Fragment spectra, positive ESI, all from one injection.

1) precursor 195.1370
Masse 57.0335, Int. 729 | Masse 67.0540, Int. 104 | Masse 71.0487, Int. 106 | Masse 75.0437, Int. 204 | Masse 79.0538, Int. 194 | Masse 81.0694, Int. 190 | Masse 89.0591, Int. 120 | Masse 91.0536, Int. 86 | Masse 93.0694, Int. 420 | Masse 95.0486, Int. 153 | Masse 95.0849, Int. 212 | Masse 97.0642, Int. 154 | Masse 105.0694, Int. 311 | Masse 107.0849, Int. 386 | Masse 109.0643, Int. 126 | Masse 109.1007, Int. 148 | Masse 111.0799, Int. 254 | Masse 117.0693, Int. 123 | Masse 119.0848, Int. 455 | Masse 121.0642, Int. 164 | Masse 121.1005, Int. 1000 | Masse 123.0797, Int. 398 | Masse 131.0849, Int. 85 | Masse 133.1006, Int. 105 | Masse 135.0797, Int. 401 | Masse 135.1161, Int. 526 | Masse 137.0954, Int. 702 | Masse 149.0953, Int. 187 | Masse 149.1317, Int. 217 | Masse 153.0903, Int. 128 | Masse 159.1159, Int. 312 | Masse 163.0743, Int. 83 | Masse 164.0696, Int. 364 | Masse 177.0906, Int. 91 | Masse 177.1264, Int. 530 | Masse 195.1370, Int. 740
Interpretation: Ion formula C12H19O2+; adduct and structure open. Confidence 1.00. tR 6.7 min.
Peak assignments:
- 195.1370: C12H19O2+ (precursor)
- 177.1264: C12H17O+ (H2O lost)
- 159.1159: C12H15+ (2 H2O lost)
- 153.0903: C9H13O2+ (C3H6 lost)
- 149.1317: C11H17+ (CH2O2 lost)
- 149.0953: C10H13O+ (C2H6O lost)
- 137.0954: C9H13O+ (C3H6O lost)
- 135.1161: C10H15+ (C2H4O2 lost)
- 135.0797: C9H11O+ (C3H8O lost)
- 133.1006: C10H13+ (C2H6O2 lost)
- 131.0849: C10H11+ (C2H8O2 lost)
- 123.0797: C8H11O+ (C4H8O lost)
- 121.1005: C9H13+ (C3H6O2 lost)
- 121.0642: C8H9O+ (C4H10O lost)
- 119.0848: C9H11+ (C3H8O2 lost)
- 117.0693: C9H9+ (C3H10O2 lost)
- 111.0799: C7H11O+ (C5H8O lost)
- 109.1007: C8H13+ (C4H6O2 lost)
- 109.0643: C7H9O+ (C5H10O lost)
- 107.0849: C8H11+ (C4H8O2 lost)
- 105.0694: C8H9+ (C4H10O2 lost)
- 97.0642: C6H9O+ (C6H10O lost)
- 95.0849: C7H11+ (C5H8O2 lost)
- 95.0486: C6H7O+ (C6H12O lost)
- 93.0694: C7H9+ (C5H10O2 lost)
- 91.0536: C7H7+ (C5H12O2 lost)
- 81.0694: C6H9+ (C6H10O2 lost)
- 79.0538: C6H7+ (C6H12O2 lost)
- 75.0437: C3H7O2+ (C9H12 lost)
- 71.0487: C4H7O+ (C8H12O lost)
- 67.0540: C5H7+ (C7H12O2 lost)
- 57.0335: C3H5O+ (C9H14O lost)

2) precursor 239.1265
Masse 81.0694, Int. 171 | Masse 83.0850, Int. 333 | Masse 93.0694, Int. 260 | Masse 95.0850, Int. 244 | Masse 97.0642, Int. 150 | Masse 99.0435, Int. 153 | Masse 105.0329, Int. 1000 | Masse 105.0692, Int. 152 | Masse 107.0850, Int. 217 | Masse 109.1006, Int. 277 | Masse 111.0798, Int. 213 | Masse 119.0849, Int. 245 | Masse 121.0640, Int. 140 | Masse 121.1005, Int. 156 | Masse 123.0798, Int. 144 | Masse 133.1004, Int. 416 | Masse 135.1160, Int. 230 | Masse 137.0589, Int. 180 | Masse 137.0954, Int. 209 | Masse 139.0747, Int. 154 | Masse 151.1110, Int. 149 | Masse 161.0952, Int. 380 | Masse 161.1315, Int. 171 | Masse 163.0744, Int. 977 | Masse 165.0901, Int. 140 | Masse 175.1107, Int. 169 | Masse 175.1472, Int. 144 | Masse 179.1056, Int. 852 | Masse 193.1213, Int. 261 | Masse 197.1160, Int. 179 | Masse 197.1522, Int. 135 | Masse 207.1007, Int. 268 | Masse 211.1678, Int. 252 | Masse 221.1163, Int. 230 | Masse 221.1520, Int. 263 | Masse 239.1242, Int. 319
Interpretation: Ion formula C13H19O4+; adduct and structure open. Class: Benzene and substituted derivatives. Confidence 1.00. tR 6.7 min.
Peak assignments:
- 239.1242: C13H19O4+ (precursor)
- 221.1163: C13H17O3+ (H2O lost)
- 207.1007: C12H15O3+ (CH4O lost)
- 197.1160: C11H17O3+ (C2H2O lost)
- 193.1213: C12H17O2+ (CH2O2 lost)
- 179.1056: C11H15O2+ (C2H4O2 lost)
- 175.1107: C12H15O+ (CH2O2 + H2O lost)
- 165.0901: C10H13O2+ (C3H6O2 lost)
- 163.0744: C10H11O2+ (C3H8O2 lost)
- 161.1315: C12H17+ (CH2O4 lost)
- 161.0952: C11H13O+ (C2H6O3 lost)
- 151.1110: C10H15O+ (C3H4O3 lost)
- 139.0747: C8H11O2+ (C5H8O2 lost)
- 137.0954: C9H13O+ (C4H6O3 lost)
- 137.0589: C8H9O2+ (C5H10O2 lost)
- 135.1160: C10H15+ (C3H4O4 lost)
- 133.1004: C10H13+ (C3H6O4 lost)
- 123.0798: C8H11O+ (C5H8O3 lost)
- 121.1005: C9H13+ (C4H6O4 lost)
- 121.0640: C8H9O+ (C5H10O3 lost)
- 119.0849: C9H11+ (C4H8O4 lost)
- 111.0798: C7H11O+ (C6H8O3 lost)
- 109.1006: C8H13+ (C5H6O4 lost)
- 107.0850: C8H11+ (C5H8O4 lost)
- 105.0692: C8H9+ (C5H10O4 lost)
- 105.0329: C7H5O+ (C6H14O3 lost)
- 99.0435: C5H7O2+ (C8H12O2 lost)
- 97.0642: C6H9O+ (C7H10O3 lost)
- 95.0850: C7H11+ (C6H8O4 lost)
- 93.0694: C7H9+ (C6H10O4 lost)
- 83.0850: C6H11+ (C7H8O4 lost)
- 81.0694: C6H9+ (C7H10O4 lost)

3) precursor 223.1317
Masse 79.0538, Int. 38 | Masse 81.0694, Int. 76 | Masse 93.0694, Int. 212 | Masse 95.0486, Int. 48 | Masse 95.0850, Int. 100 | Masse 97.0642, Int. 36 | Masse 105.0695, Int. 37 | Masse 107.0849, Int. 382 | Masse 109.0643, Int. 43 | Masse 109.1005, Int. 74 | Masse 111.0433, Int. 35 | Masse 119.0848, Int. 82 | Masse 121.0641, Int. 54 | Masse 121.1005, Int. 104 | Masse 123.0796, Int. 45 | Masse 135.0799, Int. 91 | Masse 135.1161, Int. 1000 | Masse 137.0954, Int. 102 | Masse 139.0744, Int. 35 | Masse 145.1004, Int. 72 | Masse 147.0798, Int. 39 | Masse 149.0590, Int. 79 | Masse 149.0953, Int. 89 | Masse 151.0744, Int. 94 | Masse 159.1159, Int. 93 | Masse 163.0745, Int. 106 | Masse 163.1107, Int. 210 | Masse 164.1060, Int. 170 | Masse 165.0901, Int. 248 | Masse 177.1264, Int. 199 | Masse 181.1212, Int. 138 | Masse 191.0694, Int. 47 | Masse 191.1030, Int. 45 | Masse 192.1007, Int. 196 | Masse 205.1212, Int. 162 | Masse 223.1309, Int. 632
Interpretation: Ion formula C13H19O3+; adduct and structure open. Confidence 0.99. tR 6.7 min.
Peak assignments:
- 223.1309: C13H19O3+ (precursor)
- 205.1212: C13H17O2+ (H2O lost)
- 181.1212: C11H17O2+ (C2H2O lost)
- 177.1264: C12H17O+ (CH2O2 lost)
- 165.0901: C10H13O2+ (C3H6O lost)
- 163.1107: C11H15O+ (C2H4O2 lost)
- 163.0745: C10H11O2+ (C3H8O lost)
- 159.1159: C12H15+ (CH2O2 + H2O lost)
- 151.0744: C9H11O2+ (C4H8O lost)
- 149.0953: C10H13O+ (C3H6O2 lost)
- 149.0590: C9H9O2+ (C4H10O lost)
- 145.1004: C11H13+ (C2H6O3 lost)
- 137.0954: C9H13O+ (C4H6O2 lost)
- 135.1161: C10H15+ (C3H4O3 lost)
- 135.0799: C9H11O+ (C4H8O2 lost)
- 123.0796: C8H11O+ (C5H8O2 lost)
- 121.1005: C9H13+ (C4H6O3 lost)
- 121.0641: C8H9O+ (C5H10O2 lost)
- 119.0848: C9H11+ (C4H8O3 lost)
- 109.1005: C8H13+ (C5H6O3 lost)
- 109.0643: C7H9O+ (C6H10O2 lost)
- 107.0849: C8H11+ (C5H8O3 lost)
- 95.0850: C7H11+ (C6H8O3 lost)
- 95.0486: C6H7O+ (C7H12O2 lost)
- 93.0694: C7H9+ (C6H10O3 lost)
- 81.0694: C6H9+ (C7H10O3 lost)

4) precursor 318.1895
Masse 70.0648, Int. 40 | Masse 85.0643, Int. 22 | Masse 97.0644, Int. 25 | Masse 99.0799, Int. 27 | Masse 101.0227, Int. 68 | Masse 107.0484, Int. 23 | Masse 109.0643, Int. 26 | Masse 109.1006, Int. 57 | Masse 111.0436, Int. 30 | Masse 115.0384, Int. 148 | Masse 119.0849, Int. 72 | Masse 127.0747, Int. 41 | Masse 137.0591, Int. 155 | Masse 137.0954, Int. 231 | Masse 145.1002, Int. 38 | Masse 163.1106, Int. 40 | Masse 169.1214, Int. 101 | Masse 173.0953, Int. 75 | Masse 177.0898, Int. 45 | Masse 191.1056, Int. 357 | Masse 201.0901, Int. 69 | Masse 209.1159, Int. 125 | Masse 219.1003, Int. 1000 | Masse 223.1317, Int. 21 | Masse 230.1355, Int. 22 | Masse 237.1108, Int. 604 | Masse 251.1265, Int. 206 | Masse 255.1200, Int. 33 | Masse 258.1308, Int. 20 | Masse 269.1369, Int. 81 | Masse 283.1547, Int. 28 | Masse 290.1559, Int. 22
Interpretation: Ion formula C15H28NO6+; adduct and structure open. Confidence 1.00. tR 6.7 min.
Peak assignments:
- 269.1369: C14H21O5+ (CH7NO lost)
- 251.1265: C14H19O4+ (CH9NO2 lost)
- 237.1108: C13H17O4+ (C2H11NO2 lost)
- 219.1003: C13H15O3+ (C2H13NO3 lost)
- 209.1159: C12H17O3+ (C3H11NO3 lost)
- 201.0901: C13H13O2+ (C2H15NO4 lost)
- 191.1056: C12H15O2+ (C3H13NO4 lost)
- 173.0953: C12H13O+ (C3H15NO5 lost)
- 169.1214: C10H17O2+ (C5H11NO4 lost)
- 137.0954: C9H13O+ (C6H15NO5 lost)
- 137.0591: C8H9O2+ (C7H19NO4 lost)
- 127.0747: C7H11O2+ (C8H17NO4 lost)
- 119.0849: C9H11+ (C6H17NO6 lost)
- 115.0384: C5H7O3+
- 109.1006: C8H13+
- 101.0227: C4H5O3+

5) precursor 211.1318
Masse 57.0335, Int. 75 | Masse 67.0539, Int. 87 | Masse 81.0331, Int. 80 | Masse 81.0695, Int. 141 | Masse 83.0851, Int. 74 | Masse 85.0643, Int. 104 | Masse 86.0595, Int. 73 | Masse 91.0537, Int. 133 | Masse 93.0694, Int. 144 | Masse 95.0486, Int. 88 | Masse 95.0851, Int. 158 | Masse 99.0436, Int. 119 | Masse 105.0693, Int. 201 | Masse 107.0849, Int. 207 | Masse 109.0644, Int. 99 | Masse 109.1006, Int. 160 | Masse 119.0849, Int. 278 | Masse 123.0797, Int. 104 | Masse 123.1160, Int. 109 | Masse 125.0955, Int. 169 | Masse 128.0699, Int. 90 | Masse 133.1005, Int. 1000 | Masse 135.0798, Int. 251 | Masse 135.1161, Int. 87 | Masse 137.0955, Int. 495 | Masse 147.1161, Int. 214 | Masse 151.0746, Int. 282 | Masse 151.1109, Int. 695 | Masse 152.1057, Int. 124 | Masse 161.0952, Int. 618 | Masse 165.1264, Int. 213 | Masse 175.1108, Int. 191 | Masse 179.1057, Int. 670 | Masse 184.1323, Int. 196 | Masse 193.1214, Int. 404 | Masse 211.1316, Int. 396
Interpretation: Level 3: related to the [M+H]+ ion of Methyl jasmonate, CCC=CCC1C(=O)CCC1CC(=O)OC, with -CH2 (-14.0157 Da). Ion C12H19O3+, neutral C12H18O3. Likely change: one CH2 fewer (demethylated form or lower homolog). Treat the relationship as a lead only. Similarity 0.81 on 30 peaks. tR 6.7 min.
Peak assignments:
- 211.1316: C12H19O3+ (precursor)
- 193.1214: C12H17O2+ (H2O lost)
- 179.1057: C11H15O2+ (CH4O lost)
- 175.1108: C12H15O+ (2 H2O lost)
- 165.1264: C11H17O+ (CH2O2 lost)
- 161.0952: C11H13O+ (CH6O2 lost)
- 151.1109: C10H15O+ (C2H4O2 lost)
- 151.0746: C9H11O2+ (C3H8O lost)
- 147.1161: C11H15+ (CH2O2 + H2O lost)
- 137.0955: C9H13O+ (C3H6O2 lost)
- 135.1161: C10H15+ (C2H4O3 lost)
- 135.0798: C9H11O+ (C3H8O2 lost)
- 133.1005: C10H13+ (C2H6O3 lost)
- 123.1160: C9H15+ (C3H4O3 lost)
- 123.0797: C8H11O+ (C4H8O2 lost)
- 119.0849: C9H11+ (C3H8O3 lost)
- 109.1006: C8H13+ (C4H6O3 lost)
- 109.0644: C7H9O+ (C5H10O2 lost)
- 107.0849: C8H11+ (C4H8O3 lost)
- 105.0693: C8H9+ (C4H10O3 lost)
- 95.0851: C7H11+ (C5H8O3 lost)
- 95.0486: C6H7O+ (C6H12O2 lost)
- 93.0694: C7H9+ (C5H10O3 lost)
- 91.0537: C7H7+ (C5H12O3 lost)
- 85.0643: C5H9O+ (C7H10O2 lost)
- 83.0851: C6H11+ (C6H8O3 lost)
- 81.0695: C6H9+ (C6H10O3 lost)
- 81.0331: C5H5O+ (C7H14O2 lost)
- 67.0539: C5H7+ (C7H12O3 lost)
- 57.0335: C3H5O+ (C9H14O2 lost)

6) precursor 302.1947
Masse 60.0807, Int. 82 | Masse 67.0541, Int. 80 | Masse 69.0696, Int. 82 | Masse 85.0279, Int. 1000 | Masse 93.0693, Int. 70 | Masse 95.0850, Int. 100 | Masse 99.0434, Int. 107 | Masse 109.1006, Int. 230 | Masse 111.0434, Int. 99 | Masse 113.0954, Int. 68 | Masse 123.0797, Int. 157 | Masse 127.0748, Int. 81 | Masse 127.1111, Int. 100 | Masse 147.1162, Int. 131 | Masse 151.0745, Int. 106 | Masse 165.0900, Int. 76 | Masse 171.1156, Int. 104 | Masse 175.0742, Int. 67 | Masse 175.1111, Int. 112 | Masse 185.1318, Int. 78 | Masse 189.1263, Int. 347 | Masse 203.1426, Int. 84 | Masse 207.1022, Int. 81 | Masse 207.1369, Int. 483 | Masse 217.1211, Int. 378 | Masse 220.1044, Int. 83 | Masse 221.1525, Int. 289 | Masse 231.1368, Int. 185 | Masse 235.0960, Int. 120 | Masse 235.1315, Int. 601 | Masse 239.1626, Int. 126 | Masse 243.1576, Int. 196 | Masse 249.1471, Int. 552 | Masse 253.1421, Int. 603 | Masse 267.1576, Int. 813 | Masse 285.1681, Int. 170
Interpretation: Fragments are those of a acylcarnitine. Mass fits CAR 8:1;O, C15H27NO5, as [M+H]+. tR 6.7 min.
Peak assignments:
- 285.1681: C15H25O5+ (NH3 lost)
- 267.1576: C15H23O4+ (H2O + NH3 lost)
- 253.1421: C14H21O4+ (CH7NO lost)
- 249.1471: C15H21O3+ (2 H2O + NH3 lost)
- 243.1576: C13H23O4+ (C2H5NO lost)
- 239.1626: C14H23O3+ (CH5NO2 lost)
- 235.1315: C14H19O3+ (CH9NO2 lost)
- 231.1368: C15H19O2+ (H9NO3 lost)
- 221.1525: C14H21O2+ (CH7NO3 lost)
- 217.1211: C14H17O2+ (CH11NO3 lost)
- 207.1369: C13H19O2+ (C2H9NO3 lost)
- 203.1426: C14H19O+ (CH9NO4 lost)
- 189.1263: C13H17O+ (C2H11NO4 lost)
- 185.1318: C14H17+ (CH11NO5 lost)
- 175.1111: C12H15O+ (C3H13NO4 lost)
- 171.1156: C13H15+ (C2H13NO5 lost)
- 165.0900: C10H13O2+ (C5H15NO3 lost)
- 151.0745: C9H11O2+ (C6H17NO3 lost)
- 147.1162: C11H15+ (C4H13NO5 lost)
- 127.1111: C8H15O+ (C7H13NO4 lost)
- 127.0748: C7H11O2+ (C8H17NO3 lost)
- 123.0797: C8H11O+ (C7H17NO4 lost)
- 113.0954: C7H13O+ (C8H15NO4 lost)
- 111.0434: C6H7O2+ (C9H21NO3 lost)
- 109.1006: C8H13+ (C7H15NO5 lost)
- 99.0434: C5H7O2+
- 95.0850: C7H11+
- 93.0693: C7H9+
- 85.0279: C4H5O2+
- 69.0696: C5H9+
- 67.0541: C5H7+
- 60.0807: C3H10N+

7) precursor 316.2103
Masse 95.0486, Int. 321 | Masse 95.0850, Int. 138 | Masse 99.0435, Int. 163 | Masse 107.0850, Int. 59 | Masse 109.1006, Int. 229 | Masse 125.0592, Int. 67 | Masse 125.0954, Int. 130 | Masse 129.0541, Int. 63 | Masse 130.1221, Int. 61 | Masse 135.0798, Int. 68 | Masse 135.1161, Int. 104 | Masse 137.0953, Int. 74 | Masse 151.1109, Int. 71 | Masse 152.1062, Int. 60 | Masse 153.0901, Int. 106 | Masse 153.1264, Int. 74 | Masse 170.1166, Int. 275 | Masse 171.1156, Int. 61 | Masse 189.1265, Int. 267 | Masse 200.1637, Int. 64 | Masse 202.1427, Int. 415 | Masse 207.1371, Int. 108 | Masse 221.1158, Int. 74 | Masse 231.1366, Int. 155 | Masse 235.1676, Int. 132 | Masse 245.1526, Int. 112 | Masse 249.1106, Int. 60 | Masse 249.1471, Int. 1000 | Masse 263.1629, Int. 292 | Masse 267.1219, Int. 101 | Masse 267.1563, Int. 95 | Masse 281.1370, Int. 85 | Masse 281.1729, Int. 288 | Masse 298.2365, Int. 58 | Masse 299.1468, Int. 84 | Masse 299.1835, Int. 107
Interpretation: Ion formula C16H30NO5+; adduct and structure open. Confidence 1.00. tR 6.7 min.
Peak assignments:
- 299.1835: C16H27O5+ (NH3 lost)
- 281.1729: C16H25O4+ (H2O + NH3 lost)
- 263.1629: C16H23O3+ (2 H2O + NH3 lost)
- 249.1471: C15H21O3+ (CH9NO2 lost)
- 245.1526: C16H21O2+ (H9NO3 lost)
- 235.1676: C15H23O2+ (CH7NO3 lost)
- 231.1366: C15H19O2+ (CH11NO3 lost)
- 221.1158: C13H17O3+ (C3H13NO2 lost)
- 207.1371: C13H19O2+ (C3H11NO3 lost)
- 202.1427: C10H20NO3+ (C6H10O2 lost)
- 200.1637: C11H22NO2+ (C5H8O3 lost)
- 189.1265: C13H17O+ (C3H13NO4 lost)
- 171.1156: C13H15+ (C3H15NO5 lost)
- 170.1166: C9H16NO2+ (C7H14O3 lost)
- 153.1264: C10H17O+ (C6H13NO4 lost)
- 153.0901: C9H13O2+ (C7H17NO3 lost)
- 152.1062: C9H14NO+ (C7H16O4 lost)
- 151.1109: C10H15O+ (C6H15NO4 lost)
- 137.0953: C9H13O+ (C7H17NO4 lost)
- 135.1161: C10H15+ (C6H15NO5 lost)
- 135.0798: C9H11O+ (C7H19NO4 lost)
- 129.0541: C6H9O3+ (C10H21NO2 lost)
- 125.0954: C8H13O+ (C8H17NO4 lost)
- 125.0592: C7H9O2+ (C9H21NO3 lost)
- 109.1006: C8H13+
- 107.0850: C8H11+
- 99.0435: C5H7O2+
- 95.0850: C7H11+
- 95.0486: C6H7O+

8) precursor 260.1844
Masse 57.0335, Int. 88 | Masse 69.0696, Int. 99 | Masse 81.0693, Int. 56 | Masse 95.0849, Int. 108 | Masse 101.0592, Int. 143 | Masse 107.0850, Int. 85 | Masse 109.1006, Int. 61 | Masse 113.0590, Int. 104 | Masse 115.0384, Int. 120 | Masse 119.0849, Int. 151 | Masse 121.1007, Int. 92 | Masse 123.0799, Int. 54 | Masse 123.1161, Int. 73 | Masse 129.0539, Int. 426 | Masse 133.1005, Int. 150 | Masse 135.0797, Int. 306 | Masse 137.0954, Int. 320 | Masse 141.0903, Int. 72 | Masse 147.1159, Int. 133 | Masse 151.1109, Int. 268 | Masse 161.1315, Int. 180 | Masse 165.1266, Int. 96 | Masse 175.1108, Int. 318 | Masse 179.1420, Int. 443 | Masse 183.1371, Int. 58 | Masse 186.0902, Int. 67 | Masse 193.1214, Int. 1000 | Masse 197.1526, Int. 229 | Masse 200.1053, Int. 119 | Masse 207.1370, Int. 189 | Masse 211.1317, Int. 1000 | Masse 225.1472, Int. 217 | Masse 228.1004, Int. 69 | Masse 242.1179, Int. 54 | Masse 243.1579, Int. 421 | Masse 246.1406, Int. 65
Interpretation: Ion formula C13H26NO4+; adduct and structure open. Confidence 1.00. tR 6.7 min.
Peak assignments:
- 243.1579: C13H23O4+ (NH3 lost)
- 225.1472: C13H21O3+ (H2O + NH3 lost)
- 211.1317: C12H19O3+ (CH7NO lost)
- 207.1370: C13H19O2+ (2 H2O + NH3 lost)
- 197.1526: C12H21O2+ (CH5NO2 lost)
- 193.1214: C12H17O2+ (CH9NO2 lost)
- 183.1371: C11H19O2+ (C2H7NO2 lost)
- 179.1420: C12H19O+ (CH7NO3 lost)
- 175.1108: C12H15O+ (CH11NO3 lost)
- 165.1266: C11H17O+ (C2H9NO3 lost)
- 161.1315: C12H17+ (CH9NO4 lost)
- 151.1109: C10H15O+ (C3H11NO3 lost)
- 147.1159: C11H15+ (C2H11NO4 lost)
- 141.0903: C8H13O2+ (C5H13NO2 lost)
- 137.0954: C9H13O+ (C4H13NO3 lost)
- 135.0797: C9H11O+ (C4H15NO3 lost)
- 133.1005: C10H13+ (C3H13NO4 lost)
- 129.0539: C6H9O3+ (C7H17NO lost)
- 123.1161: C9H15+ (C4H11NO4 lost)
- 123.0799: C8H11O+ (C5H15NO3 lost)
- 121.1007: C9H13+ (C4H13NO4 lost)
- 119.0849: C9H11+ (C4H15NO4 lost)
- 115.0384: C5H7O3+ (C8H19NO lost)
- 113.0590: C6H9O2+ (C7H17NO2 lost)
- 109.1006: C8H13+ (C5H13NO4 lost)
- 107.0850: C8H11+ (C5H15NO4 lost)
- 101.0592: C5H9O2+ (C8H17NO2 lost)
- 95.0849: C7H11+ (C6H15NO4 lost)
- 81.0693: C6H9+ (C7H17NO4 lost)
- 69.0696: C5H9+ (C8H17NO4 lost)
- 57.0335: C3H5O+

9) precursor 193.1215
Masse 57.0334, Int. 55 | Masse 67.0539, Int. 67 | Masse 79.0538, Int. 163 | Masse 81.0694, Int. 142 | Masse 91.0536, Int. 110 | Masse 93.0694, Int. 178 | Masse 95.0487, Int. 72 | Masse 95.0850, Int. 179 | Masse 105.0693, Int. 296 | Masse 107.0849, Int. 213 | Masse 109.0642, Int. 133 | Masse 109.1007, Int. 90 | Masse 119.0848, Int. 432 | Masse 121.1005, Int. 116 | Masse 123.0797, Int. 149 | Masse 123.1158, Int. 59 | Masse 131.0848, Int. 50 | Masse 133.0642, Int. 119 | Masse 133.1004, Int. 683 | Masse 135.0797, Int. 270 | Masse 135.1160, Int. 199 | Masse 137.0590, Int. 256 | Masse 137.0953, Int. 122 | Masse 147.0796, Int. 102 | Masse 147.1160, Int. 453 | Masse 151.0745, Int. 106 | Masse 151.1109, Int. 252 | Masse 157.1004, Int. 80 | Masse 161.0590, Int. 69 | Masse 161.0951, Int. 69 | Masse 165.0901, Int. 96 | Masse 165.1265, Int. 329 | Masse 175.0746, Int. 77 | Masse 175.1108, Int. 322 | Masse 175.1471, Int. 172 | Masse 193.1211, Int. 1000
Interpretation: Ion formula C12H17O2+; adduct and structure open. Confidence 1.00. tR 6.7 min.
Peak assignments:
- 193.1211: C12H17O2+ (precursor)
- 175.1108: C12H15O+ (H2O lost)
- 165.1265: C11H17O+ (CO lost)
- 165.0901: C10H13O2+ (C2H4 lost)
- 161.0951: C11H13O+ (CH4O lost)
- 157.1004: C12H13+ (2 H2O lost)
- 151.1109: C10H15O+ (C2H2O lost)
- 151.0745: C9H11O2+ (C3H6 lost)
- 147.1160: C11H15+ (CH2O2 lost)
- 147.0796: C10H11O+ (C2H6O lost)
- 137.0953: C9H13O+ (C3H4O lost)
- 137.0590: C8H9O2+ (C4H8 lost)
- 135.1160: C10H15+ (C2H2O2 lost)
- 135.0797: C9H11O+ (C3H6O lost)
- 133.1004: C10H13+ (C2H4O2 lost)
- 133.0642: C9H9O+ (C3H8O lost)
- 131.0848: C10H11+ (C2H6O2 lost)
- 123.1158: C9H15+ (C3H2O2 lost)
- 123.0797: C8H11O+ (C4H6O lost)
- 121.1005: C9H13+ (C3H4O2 lost)
- 119.0848: C9H11+ (C3H6O2 lost)
- 109.1007: C8H13+ (C4H4O2 lost)
- 109.0642: C7H9O+ (C5H8O lost)
- 107.0849: C8H11+ (C4H6O2 lost)
- 105.0693: C8H9+ (C4H8O2 lost)
- 95.0850: C7H11+ (C5H6O2 lost)
- 95.0487: C6H7O+ (C6H10O lost)
- 93.0694: C7H9+ (C5H8O2 lost)
- 91.0536: C7H7+ (C5H10O2 lost)
- 81.0694: C6H9+ (C6H8O2 lost)
- 79.0538: C6H7+ (C6H10O2 lost)
- 67.0539: C5H7+ (C7H10O2 lost)
- 57.0334: C3H5O+ (C9H12O lost)

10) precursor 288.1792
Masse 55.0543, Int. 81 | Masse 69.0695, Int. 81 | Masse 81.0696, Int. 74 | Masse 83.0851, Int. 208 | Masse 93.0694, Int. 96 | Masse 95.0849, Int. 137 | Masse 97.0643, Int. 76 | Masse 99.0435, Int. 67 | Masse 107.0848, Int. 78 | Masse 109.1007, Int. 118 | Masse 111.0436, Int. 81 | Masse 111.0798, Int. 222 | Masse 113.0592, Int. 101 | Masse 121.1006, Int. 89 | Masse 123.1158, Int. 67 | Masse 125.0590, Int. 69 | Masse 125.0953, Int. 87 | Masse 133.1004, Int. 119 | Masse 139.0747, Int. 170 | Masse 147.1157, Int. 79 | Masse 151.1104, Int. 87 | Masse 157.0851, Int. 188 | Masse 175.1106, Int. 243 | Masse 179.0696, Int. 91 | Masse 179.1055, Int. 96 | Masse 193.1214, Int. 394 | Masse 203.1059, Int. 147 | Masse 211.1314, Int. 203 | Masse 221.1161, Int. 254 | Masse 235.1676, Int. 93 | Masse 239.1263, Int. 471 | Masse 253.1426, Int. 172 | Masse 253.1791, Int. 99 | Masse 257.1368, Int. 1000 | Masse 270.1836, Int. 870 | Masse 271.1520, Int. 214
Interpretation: Ion C14H26NO5+, likely [M+NH4]+ of C14H22O5; structure open. Confidence 0.99. tR 6.7 min.
Peak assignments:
- 271.1520: C14H23O5+ (NH3 lost)
- 257.1368: C13H21O5+ (CH5N lost)
- 253.1426: C14H21O4+ (H2O + NH3 lost)
- 239.1263: C13H19O4+ (CH7NO lost)
- 221.1161: C13H17O3+ (CH9NO2 lost)
- 211.1314: C12H19O3+ (C2H7NO2 lost)
- 203.1059: C13H15O2+ (CH11NO3 lost)
- 193.1214: C12H17O2+ (C2H9NO3 lost)
- 179.1055: C11H15O2+ (C3H11NO3 lost)
- 175.1106: C12H15O+ (C2H11NO4 lost)
- 157.0851: C8H13O3+ (C6H13NO2 lost)
- 151.1104: C10H15O+ (C4H11NO4 lost)
- 147.1157: C11H15+ (C3H11NO5 lost)
- 139.0747: C8H11O2+ (C6H15NO3 lost)
- 133.1004: C10H13+ (C4H13NO5 lost)
- 125.0953: C8H13O+ (C6H13NO4 lost)
- 125.0590: C7H9O2+ (C7H17NO3 lost)
- 123.1158: C9H15+ (C5H11NO5 lost)
- 121.1006: C9H13+ (C5H13NO5 lost)
- 113.0592: C6H9O2+ (C8H17NO3 lost)
- 111.0798: C7H11O+ (C7H15NO4 lost)
- 111.0436: C6H7O2+ (C8H19NO3 lost)
- 109.1007: C8H13+ (C6H13NO5 lost)
- 107.0848: C8H11+ (C6H15NO5 lost)
- 99.0435: C5H7O2+ (C9H19NO3 lost)
- 97.0643: C6H9O+ (C8H17NO4 lost)
- 95.0849: C7H11+ (C7H15NO5 lost)
- 93.0694: C7H9+ (C7H17NO5 lost)
- 83.0851: C6H11+
- 81.0696: C6H9+
- 69.0695: C5H9+
- 55.0543: C4H7+

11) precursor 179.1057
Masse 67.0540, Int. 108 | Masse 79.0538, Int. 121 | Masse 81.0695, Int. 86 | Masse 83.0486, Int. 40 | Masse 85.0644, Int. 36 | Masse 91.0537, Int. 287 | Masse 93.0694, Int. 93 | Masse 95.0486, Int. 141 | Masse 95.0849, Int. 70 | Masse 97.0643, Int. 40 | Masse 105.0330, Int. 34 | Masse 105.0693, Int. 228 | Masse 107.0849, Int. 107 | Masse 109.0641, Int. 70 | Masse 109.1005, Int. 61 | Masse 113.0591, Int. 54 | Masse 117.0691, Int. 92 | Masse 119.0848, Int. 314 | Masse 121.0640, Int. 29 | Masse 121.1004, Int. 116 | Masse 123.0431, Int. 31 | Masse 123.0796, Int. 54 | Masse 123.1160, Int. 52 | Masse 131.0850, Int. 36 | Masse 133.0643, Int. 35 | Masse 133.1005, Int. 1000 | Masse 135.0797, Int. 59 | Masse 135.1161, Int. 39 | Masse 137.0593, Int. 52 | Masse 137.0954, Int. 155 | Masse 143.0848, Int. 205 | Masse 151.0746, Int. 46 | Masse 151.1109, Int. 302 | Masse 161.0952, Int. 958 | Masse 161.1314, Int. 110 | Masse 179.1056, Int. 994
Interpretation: Ion formula C11H15O2+; adduct and structure open. Confidence 1.00. tR 6.7 min.
Peak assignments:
- 179.1056: C11H15O2+ (precursor)
- 161.0952: C11H13O+ (H2O lost)
- 151.1109: C10H15O+ (CO lost)
- 151.0746: C9H11O2+ (C2H4 lost)
- 143.0848: C11H11+ (2 H2O lost)
- 137.0954: C9H13O+ (C2H2O lost)
- 137.0593: C8H9O2+ (C3H6 lost)
- 135.0797: C9H11O+ (C2H4O lost)
- 133.1005: C10H13+ (CH2O2 lost)
- 123.1160: C9H15+ (C2O2 lost)
- 123.0796: C8H11O+ (C3H4O lost)
- 121.1004: C9H13+ (C2H2O2 lost)
- 119.0848: C9H11+ (C2H4O2 lost)
- 117.0691: C9H9+ (C2H6O2 lost)
- 113.0591: C6H9O2+ (C5H6 lost)
- 109.1005: C8H13+ (C3H2O2 lost)
- 109.0641: C7H9O+ (C4H6O lost)
- 107.0849: C8H11+ (C3H4O2 lost)
- 105.0693: C8H9+ (C3H6O2 lost)
- 95.0849: C7H11+ (C4H4O2 lost)
- 95.0486: C6H7O+ (C5H8O lost)
- 93.0694: C7H9+ (C4H6O2 lost)
- 91.0537: C7H7+ (C4H8O2 lost)
- 81.0695: C6H9+ (C5H6O2 lost)
- 79.0538: C6H7+ (C5H8O2 lost)
- 67.0540: C5H7+ (C6H8O2 lost)

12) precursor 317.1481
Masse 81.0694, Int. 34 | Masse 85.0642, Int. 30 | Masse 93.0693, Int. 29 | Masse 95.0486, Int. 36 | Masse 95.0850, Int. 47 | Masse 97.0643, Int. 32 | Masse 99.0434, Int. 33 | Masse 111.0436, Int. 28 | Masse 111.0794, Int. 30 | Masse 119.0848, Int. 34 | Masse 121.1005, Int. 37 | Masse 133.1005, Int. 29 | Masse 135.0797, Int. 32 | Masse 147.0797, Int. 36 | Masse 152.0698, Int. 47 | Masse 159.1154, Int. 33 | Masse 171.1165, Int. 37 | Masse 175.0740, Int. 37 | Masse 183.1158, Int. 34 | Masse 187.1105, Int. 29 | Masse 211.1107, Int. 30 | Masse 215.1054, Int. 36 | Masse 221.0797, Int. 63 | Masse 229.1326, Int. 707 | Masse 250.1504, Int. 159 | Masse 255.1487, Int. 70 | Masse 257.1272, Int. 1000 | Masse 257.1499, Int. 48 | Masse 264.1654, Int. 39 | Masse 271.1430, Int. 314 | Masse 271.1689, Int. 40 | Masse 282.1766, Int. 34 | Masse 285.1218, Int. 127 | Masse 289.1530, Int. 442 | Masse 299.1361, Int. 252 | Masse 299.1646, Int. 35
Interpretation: Ion formula C17H21N2O4+; adduct and structure open. Confidence 0.99. tR 6.7 min.
Peak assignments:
- 289.1530: C16H21N2O3+ (CO lost)
- 285.1218: C16H17N2O3+ (CH4O lost)
- 271.1430: C16H19N2O2+ (CH2O2 lost)
- 257.1272: C15H17N2O2+ (C2H4O2 lost)
- 255.1487: C16H19N2O+ (CH2O3 lost)
- 229.1326: C14H17N2O+ (C3H4O3 lost)
- 221.0797: C12H13O4+ (C5H8N2 lost)
- 152.0698: C8H10NO2+ (C9H11NO2 lost)
- 95.0850: C7H11+

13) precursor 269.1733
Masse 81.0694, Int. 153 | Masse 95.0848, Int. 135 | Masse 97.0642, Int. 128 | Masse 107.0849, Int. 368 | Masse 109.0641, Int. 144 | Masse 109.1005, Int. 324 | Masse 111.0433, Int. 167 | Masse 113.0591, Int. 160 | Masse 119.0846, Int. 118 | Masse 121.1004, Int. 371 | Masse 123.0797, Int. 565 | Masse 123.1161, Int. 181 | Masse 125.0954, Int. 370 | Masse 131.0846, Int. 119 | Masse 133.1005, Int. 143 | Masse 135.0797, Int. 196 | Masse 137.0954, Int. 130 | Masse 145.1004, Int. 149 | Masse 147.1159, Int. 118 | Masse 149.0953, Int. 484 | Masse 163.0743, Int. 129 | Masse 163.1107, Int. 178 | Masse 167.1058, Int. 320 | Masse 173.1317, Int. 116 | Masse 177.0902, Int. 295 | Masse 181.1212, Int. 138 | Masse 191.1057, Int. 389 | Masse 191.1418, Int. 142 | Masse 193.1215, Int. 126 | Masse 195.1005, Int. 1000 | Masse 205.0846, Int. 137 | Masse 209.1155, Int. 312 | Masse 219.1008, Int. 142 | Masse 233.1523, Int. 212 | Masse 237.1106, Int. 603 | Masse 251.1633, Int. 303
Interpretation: Ion formula C15H25O4+; adduct and structure open. Confidence 0.99. tR 6.7 min.
Peak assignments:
- 251.1633: C15H23O3+ (H2O lost)
- 233.1523: C15H21O2+ (2 H2O lost)
- 209.1155: C12H17O3+ (C3H8O lost)
- 195.1005: C11H15O3+ (C4H10O lost)
- 193.1215: C12H17O2+ (C3H8O2 lost)
- 191.1418: C13H19O+ (C2H6O3 lost)
- 191.1057: C12H15O2+ (C3H10O2 lost)
- 181.1212: C11H17O2+ (C4H8O2 lost)
- 173.1317: C13H17+ (C2H8O4 lost)
- 167.1058: C10H15O2+ (C5H10O2 lost)
- 163.1107: C11H15O+ (C4H10O3 lost)
- 149.0953: C10H13O+ (C5H12O3 lost)
- 147.1159: C11H15+ (C4H10O4 lost)
- 145.1004: C11H13+ (C4H12O4 lost)
- 137.0954: C9H13O+ (C6H12O3 lost)
- 135.0797: C9H11O+ (C6H14O3 lost)
- 133.1005: C10H13+ (C5H12O4 lost)
- 131.0846: C10H11+ (C5H14O4 lost)
- 125.0954: C8H13O+ (C7H12O3 lost)
- 123.1161: C9H15+ (C6H10O4 lost)
- 123.0797: C8H11O+ (C7H14O3 lost)
- 121.1004: C9H13+ (C6H12O4 lost)
- 119.0846: C9H11+ (C6H14O4 lost)
- 113.0591: C6H9O2+ (C9H16O2 lost)
- 111.0433: C6H7O2+ (C9H18O2 lost)
- 109.1005: C8H13+ (C7H12O4 lost)
- 109.0641: C7H9O+ (C8H16O3 lost)
- 107.0849: C8H11+ (C7H14O4 lost)
- 97.0642: C6H9O+ (C9H16O3 lost)
- 95.0848: C7H11+ (C8H14O4 lost)
- 81.0694: C6H9+ (C9H16O4 lost)

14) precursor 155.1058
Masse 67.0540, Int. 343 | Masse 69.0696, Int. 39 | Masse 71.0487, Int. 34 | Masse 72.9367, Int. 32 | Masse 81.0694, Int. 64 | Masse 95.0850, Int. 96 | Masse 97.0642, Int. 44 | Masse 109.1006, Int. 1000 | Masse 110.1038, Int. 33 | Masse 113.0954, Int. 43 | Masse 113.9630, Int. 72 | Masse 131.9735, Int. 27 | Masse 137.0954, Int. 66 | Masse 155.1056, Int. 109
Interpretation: Ion formula C9H15O2+; adduct and structure open. Confidence 1.00. tR 6.7 min.
Peak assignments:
- 155.1056: C9H15O2+ (precursor)
- 137.0954: C9H13O+ (H2O lost)
- 113.0954: C7H13O+ (C2H2O lost)
- 109.1006: C8H13+ (CH2O2 lost)
- 97.0642: C6H9O+ (C3H6O lost)
- 95.0850: C7H11+ (C2H4O2 lost)
- 81.0694: C6H9+ (C3H6O2 lost)
- 67.0540: C5H7+ (C4H8O2 lost)

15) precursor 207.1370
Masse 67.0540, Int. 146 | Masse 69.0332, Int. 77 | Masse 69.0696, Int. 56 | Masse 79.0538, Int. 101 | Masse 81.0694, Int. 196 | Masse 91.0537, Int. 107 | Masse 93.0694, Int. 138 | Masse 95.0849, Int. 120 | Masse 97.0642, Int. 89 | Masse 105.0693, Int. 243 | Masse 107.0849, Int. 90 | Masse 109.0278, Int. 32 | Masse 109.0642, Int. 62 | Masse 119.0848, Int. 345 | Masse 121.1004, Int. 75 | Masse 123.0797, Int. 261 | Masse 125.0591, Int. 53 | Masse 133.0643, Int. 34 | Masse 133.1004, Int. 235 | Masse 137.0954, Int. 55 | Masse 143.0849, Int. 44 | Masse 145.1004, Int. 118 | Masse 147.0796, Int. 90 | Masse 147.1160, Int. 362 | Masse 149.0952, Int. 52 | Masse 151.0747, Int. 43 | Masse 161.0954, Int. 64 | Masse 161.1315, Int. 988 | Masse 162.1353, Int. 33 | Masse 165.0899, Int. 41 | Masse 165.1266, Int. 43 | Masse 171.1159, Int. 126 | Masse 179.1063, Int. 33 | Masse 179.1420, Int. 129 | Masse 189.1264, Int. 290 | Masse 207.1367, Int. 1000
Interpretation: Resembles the [M+H-H2O]+ spectrum of 5-(6-Methyl-6-hydroxyheptyl)furan-2(5H)-one (CC(C)(O)CCCCCC1C=CC(=O)O1, m/z 195.1380); the precursor differs by +C. That gives C13H19O2+. The scaffold is a hypothesis. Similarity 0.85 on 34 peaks. tR 6.7 min.
Peak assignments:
- 207.1367: C13H19O2+ (precursor)
- 189.1264: C13H17O+ (H2O lost)
- 171.1159: C13H15+ (2 H2O lost)
- 165.0899: C10H13O2+ (C3H6 lost)
- 161.1315: C12H17+ (CH2O2 lost)
- 161.0954: C11H13O+ (C2H6O lost)
- 151.0747: C9H11O2+ (C4H8 lost)
- 149.0952: C10H13O+ (C3H6O lost)
- 147.1160: C11H15+ (C2H4O2 lost)
- 147.0796: C10H11O+ (C3H8O lost)
- 145.1004: C11H13+ (C2H6O2 lost)
- 143.0849: C11H11+ (C2H8O2 lost)
- 133.1004: C10H13+ (C3H6O2 lost)
- 133.0643: C9H9O+ (C4H10O lost)
- 125.0591: C7H9O2+ (C6H10 lost)
- 123.0797: C8H11O+ (C5H8O lost)
- 121.1004: C9H13+ (C4H6O2 lost)
- 119.0848: C9H11+ (C4H8O2 lost)
- 109.0642: C7H9O+ (C6H10O lost)
- 109.0278: C6H5O2+ (C7H14 lost)
- 107.0849: C8H11+ (C5H8O2 lost)
- 105.0693: C8H9+ (C5H10O2 lost)
- 97.0642: C6H9O+ (C7H10O lost)
- 95.0849: C7H11+ (C6H8O2 lost)
- 93.0694: C7H9+ (C6H10O2 lost)
- 91.0537: C7H7+ (C6H12O2 lost)
- 81.0694: C6H9+ (C7H10O2 lost)
- 79.0538: C6H7+ (C7H12O2 lost)
- 69.0696: C5H9+ (C8H10O2 lost)
- 69.0332: C4H5O+ (C9H14O lost)
- 67.0540: C5H7+ (C8H12O2 lost)

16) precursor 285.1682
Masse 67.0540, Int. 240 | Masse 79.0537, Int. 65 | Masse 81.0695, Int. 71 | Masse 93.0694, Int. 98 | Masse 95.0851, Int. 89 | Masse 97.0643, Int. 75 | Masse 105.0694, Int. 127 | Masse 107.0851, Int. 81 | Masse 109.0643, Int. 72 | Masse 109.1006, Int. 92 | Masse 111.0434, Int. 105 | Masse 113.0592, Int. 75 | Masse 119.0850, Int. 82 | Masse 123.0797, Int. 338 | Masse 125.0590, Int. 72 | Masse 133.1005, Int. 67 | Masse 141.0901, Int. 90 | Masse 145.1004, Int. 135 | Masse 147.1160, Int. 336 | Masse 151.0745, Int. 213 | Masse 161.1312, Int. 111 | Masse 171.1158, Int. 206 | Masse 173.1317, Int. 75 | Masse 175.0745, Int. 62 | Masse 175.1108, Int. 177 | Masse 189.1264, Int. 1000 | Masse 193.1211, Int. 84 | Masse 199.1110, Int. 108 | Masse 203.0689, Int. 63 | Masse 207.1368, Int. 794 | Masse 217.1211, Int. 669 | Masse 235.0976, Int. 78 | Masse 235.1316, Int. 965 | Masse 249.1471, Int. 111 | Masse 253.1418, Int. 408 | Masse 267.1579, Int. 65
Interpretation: Ion formula C15H25O5+; adduct and structure open. Confidence 1.00. tR 6.7 min.
Peak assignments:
- 267.1579: C15H23O4+ (H2O lost)
- 253.1418: C14H21O4+ (CH4O lost)
- 249.1471: C15H21O3+ (2 H2O lost)
- 235.1316: C14H19O3+ (CH6O2 lost)
- 217.1211: C14H17O2+ (CH8O3 lost)
- 207.1368: C13H19O2+ (C2H6O3 lost)
- 199.1110: C14H15O+ (CH10O4 lost)
- 193.1211: C12H17O2+ (C3H8O3 lost)
- 189.1264: C13H17O+ (C2H8O4 lost)
- 175.1108: C12H15O+ (C3H10O4 lost)
- 173.1317: C13H17+ (C2H8O5 lost)
- 171.1158: C13H15+ (C2H10O5 lost)
- 161.1312: C12H17+ (C3H8O5 lost)
- 151.0745: C9H11O2+ (C6H14O3 lost)
- 147.1160: C11H15+ (C4H10O5 lost)
- 145.1004: C11H13+ (C4H12O5 lost)
- 141.0901: C8H13O2+ (C7H12O3 lost)
- 133.1005: C10H13+ (C5H12O5 lost)
- 125.0590: C7H9O2+ (C8H16O3 lost)
- 123.0797: C8H11O+ (C7H14O4 lost)
- 119.0850: C9H11+ (C6H14O5 lost)
- 113.0592: C6H9O2+ (C9H16O3 lost)
- 111.0434: C6H7O2+ (C9H18O3 lost)
- 109.1006: C8H13+ (C7H12O5 lost)
- 109.0643: C7H9O+ (C8H16O4 lost)
- 107.0851: C8H11+ (C7H14O5 lost)
- 105.0694: C8H9+ (C7H16O5 lost)
- 97.0643: C6H9O+ (C9H16O4 lost)
- 95.0851: C7H11+ (C8H14O5 lost)
- 93.0694: C7H9+ (C8H16O5 lost)
- 81.0695: C6H9+
- 79.0537: C6H7+
- 67.0540: C5H7+

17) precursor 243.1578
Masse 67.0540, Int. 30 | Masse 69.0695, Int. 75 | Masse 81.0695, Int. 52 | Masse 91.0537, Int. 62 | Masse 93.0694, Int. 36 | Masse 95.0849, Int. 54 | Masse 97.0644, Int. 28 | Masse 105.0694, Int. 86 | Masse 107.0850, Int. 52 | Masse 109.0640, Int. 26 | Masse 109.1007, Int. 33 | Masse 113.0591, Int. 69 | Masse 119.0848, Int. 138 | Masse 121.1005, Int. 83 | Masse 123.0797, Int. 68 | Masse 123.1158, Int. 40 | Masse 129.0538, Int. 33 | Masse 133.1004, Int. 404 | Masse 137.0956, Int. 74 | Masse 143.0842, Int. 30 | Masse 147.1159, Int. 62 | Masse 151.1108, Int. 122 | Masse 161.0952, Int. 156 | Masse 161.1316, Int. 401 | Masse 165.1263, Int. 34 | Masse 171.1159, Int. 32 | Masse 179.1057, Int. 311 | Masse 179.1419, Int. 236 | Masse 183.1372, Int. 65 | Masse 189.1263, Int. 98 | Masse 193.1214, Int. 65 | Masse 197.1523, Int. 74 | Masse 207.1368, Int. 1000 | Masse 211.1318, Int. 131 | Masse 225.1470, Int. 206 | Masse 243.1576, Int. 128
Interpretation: Ion formula C13H23O4+; adduct and structure open. Confidence 1.00. tR 6.7 min.
Peak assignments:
- 243.1576: C13H23O4+ (precursor)
- 225.1470: C13H21O3+ (H2O lost)
- 211.1318: C12H19O3+ (CH4O lost)
- 207.1368: C13H19O2+ (2 H2O lost)
- 197.1523: C12H21O2+ (CH2O2 lost)
- 193.1214: C12H17O2+ (CH6O2 lost)
- 189.1263: C13H17O+ (3 H2O lost)
- 183.1372: C11H19O2+ (C2H4O2 lost)
- 179.1419: C12H19O+ (CH2O2 + H2O lost)
- 179.1057: C11H15O2+ (C2H8O2 lost)
- 161.1316: C12H17+ (CH6O4 lost)
- 161.0952: C11H13O+ (C2H10O3 lost)
- 151.1108: C10H15O+ (C3H8O3 lost)
- 147.1159: C11H15+ (C2H8O4 lost)
- 137.0956: C9H13O+ (C4H10O3 lost)
- 133.1004: C10H13+ (C3H10O4 lost)
- 123.1158: C9H15+ (C4H8O4 lost)
- 123.0797: C8H11O+ (C5H12O3 lost)
- 121.1005: C9H13+ (C4H10O4 lost)
- 119.0848: C9H11+ (C4H12O4 lost)
- 113.0591: C6H9O2+ (C7H14O2 lost)
- 107.0850: C8H11+ (C5H12O4 lost)
- 105.0694: C8H9+ (C5H14O4 lost)
- 95.0849: C7H11+ (C6H12O4 lost)
- 91.0537: C7H7+ (C6H16O4 lost)
- 81.0695: C6H9+ (C7H14O4 lost)
- 69.0695: C5H9+ (C8H14O4 lost)

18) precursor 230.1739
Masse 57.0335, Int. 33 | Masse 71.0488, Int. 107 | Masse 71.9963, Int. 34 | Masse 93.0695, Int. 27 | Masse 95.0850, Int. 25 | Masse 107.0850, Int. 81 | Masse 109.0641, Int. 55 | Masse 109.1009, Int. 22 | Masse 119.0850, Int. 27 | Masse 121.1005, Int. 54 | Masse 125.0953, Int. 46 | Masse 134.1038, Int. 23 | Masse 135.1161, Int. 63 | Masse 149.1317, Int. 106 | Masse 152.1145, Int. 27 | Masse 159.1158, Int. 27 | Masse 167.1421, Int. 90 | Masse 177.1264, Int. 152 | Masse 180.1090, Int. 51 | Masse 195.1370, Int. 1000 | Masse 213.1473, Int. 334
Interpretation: Ion C12H24NO3+, likely [M+NH4]+ of C12H20O3; structure open. Confidence 0.94. tR 6.7 min.
Peak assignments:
- 213.1473: C12H21O3+ (NH3 lost)
- 195.1370: C12H19O2+ (H2O + NH3 lost)
- 177.1264: C12H17O+ (2 H2O + NH3 lost)
- 167.1421: C11H19O+ (CH5NO2 lost)
- 149.1317: C11H17+ (CH7NO3 lost)
- 135.1161: C10H15+ (C2H9NO3 lost)
- 125.0953: C8H13O+ (C4H11NO2 lost)
- 121.1005: C9H13+ (C3H11NO3 lost)
- 109.0641: C7H9O+ (C5H15NO2 lost)
- 107.0850: C8H11+ (C4H13NO3 lost)
- 71.0488: C4H7O+ (C8H17NO2 lost)

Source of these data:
Listed for the study as a whole: environmental samples, Synechococcus
Instrument: Q Exactive Plus
Preparation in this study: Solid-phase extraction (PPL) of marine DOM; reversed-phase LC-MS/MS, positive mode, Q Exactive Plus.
Sample: material: marine dissolved organic matter mixed with algal extract; method: positive mode MS2, Q Exactive Plus
Project: DOM Inter-Laboratory-LCMS-2021-Lab030
Keywords: DOM, Interlab study
Accession: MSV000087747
